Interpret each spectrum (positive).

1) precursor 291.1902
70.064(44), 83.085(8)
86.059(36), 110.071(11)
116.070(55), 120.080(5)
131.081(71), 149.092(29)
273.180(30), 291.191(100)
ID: Ion formula probably C13H27N2O5+. Confidence 0.66. Retention time: 4.1 min.
Ranked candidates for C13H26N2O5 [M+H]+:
- CCCCCC(O)CC(=O)N(O)CCCC(N)C(=O)O (in silico): 15%
- none of these: 85%
Assigned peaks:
- 70.064 = C4H8N+
- 83.085 = C6H11+
- 86.059 = C4H8NO+
- 116.070 = C5H10NO2+
- 120.080 = C8H10N+
- 131.081 = C5H11N2O2+
- 149.092 = C5H13N2O3+
- 273.180 = C13H25N2O4+ loss of H2O
- 291.191 = C13H27N2O5+ precursor

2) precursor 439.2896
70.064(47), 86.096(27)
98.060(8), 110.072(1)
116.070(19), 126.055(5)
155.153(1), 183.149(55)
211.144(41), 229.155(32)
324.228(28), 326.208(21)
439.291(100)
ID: Ion C22H39N4O5+, likely [M+H]+ of C22H38N4O5; structure open. Class: Polypeptides. Confidence 0.98. Retention time: 4.1 min.
Ranked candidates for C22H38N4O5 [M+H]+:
- CC(C)CC(N)C(=O)N1CCCC1C(=O)N1CCCC1C(=O)NC(CC(C)C)C(=O)O: 4%
- CCC(C)C(NC(=O)C1CCCN1C(=O)C1CCCN1C(=O)C(N)CC(C)C)C(=O)O (in silico): 4%
- CCC(C)C(N)C(=O)N1CCCC1C(=O)N1CCCC1C(=O)NC(C(=O)O)C(C)CC (in silico): 3%
- CCC(C)C(N)C(=O)N1CCCC1C(=O)N1CCCC1C(=O)NC(CC(C)C)C(=O)O (in silico): 3%
- none of these: 86%
Assigned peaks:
- 70.064 = C4H8N+
- 86.096 = C5H12N+
- 98.060 = C5H8NO+
- 116.070 = C5H10NO2+
- 126.055 = C6H8NO2+
- 211.144 = C11H19N2O2+
- 229.155 = C11H21N2O3+
- 324.228 = C17H30N3O3+
- 326.208 = C16H28N3O4+
- 439.291 = C22H39N4O5+ precursor

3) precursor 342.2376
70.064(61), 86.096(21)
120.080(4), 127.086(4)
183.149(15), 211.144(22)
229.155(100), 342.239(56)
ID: [M+H]+, C17H31N3O4, CCC(C)C(N)C(=O)N1CCCC1C(=O)NC(C(=O)O)C(C)CC, diprotin A [level 2] No standard was run, so an isomer is possible. Class: Carboxylic acids and derivatives. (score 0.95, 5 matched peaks). Retention time: 4.1 min.
Assigned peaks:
- 70.064 = C4H8N+
- 86.096 = C5H12N+
- 211.144 = C11H19N2O2+
- 229.155 = C11H21N2O3+
- 342.239 = C17H32N3O4+ precursor

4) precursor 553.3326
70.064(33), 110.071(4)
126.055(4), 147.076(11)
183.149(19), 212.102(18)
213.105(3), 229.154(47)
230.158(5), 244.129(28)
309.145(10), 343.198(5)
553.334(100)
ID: Ion C26H45N6O7+, likely [M+H]+ of C26H44N6O7; structure open. Confidence 0.96. Retention time: 4.1 min.
Ranked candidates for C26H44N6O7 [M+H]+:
- CC(C)CC(N)C(=O)N1CCCC1C(=O)NC(C(=O)N1CCCC1C(=O)NC(CCC(N)=O)C(=O)O)C(C)C: 30%
- none of these: 70%
Assigned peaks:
- 70.064 = C4H8N+
- 110.071 = C5H8N3+
- 126.055 = C6H8NO2+
- 147.076 = C5H11N2O3+
- 212.102 = C9H14N3O3+
- 229.154 = C11H21N2O3+
- 244.129 = C10H18N3O4+
- 309.145 = C15H21N2O5+
- 343.198 = C15H27N4O5+
- 553.334 = C26H45N6O7+ precursor

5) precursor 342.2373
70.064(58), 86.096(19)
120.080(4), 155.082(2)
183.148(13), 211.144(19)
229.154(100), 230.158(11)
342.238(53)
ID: diprotin A, C17H31N3O4, [M+H]+, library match (level 2). SMILES CCC(C)C(N)C(=O)N1CCCC1C(=O)NC(C(=O)O)C(C)CC Isomers are not excluded. Belongs to Organic acids and derivatives > Carboxylic acids and derivatives. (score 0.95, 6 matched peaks). Retention time: 4.1 min.
Assigned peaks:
- 70.064 = C4H8N+
- 86.096 = C5H12N+
- 211.144 = C11H19N2O2+
- 229.154 = C11H21N2O3+
- 342.238 = C17H32N3O4+ precursor

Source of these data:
Species: Burkholderia multivorans
Acquired on: impact II
Extract: solid-phase extraction
Time: 24 h
Medium: LB
Strain: ATCC17616
Treatment: untreated control
Title: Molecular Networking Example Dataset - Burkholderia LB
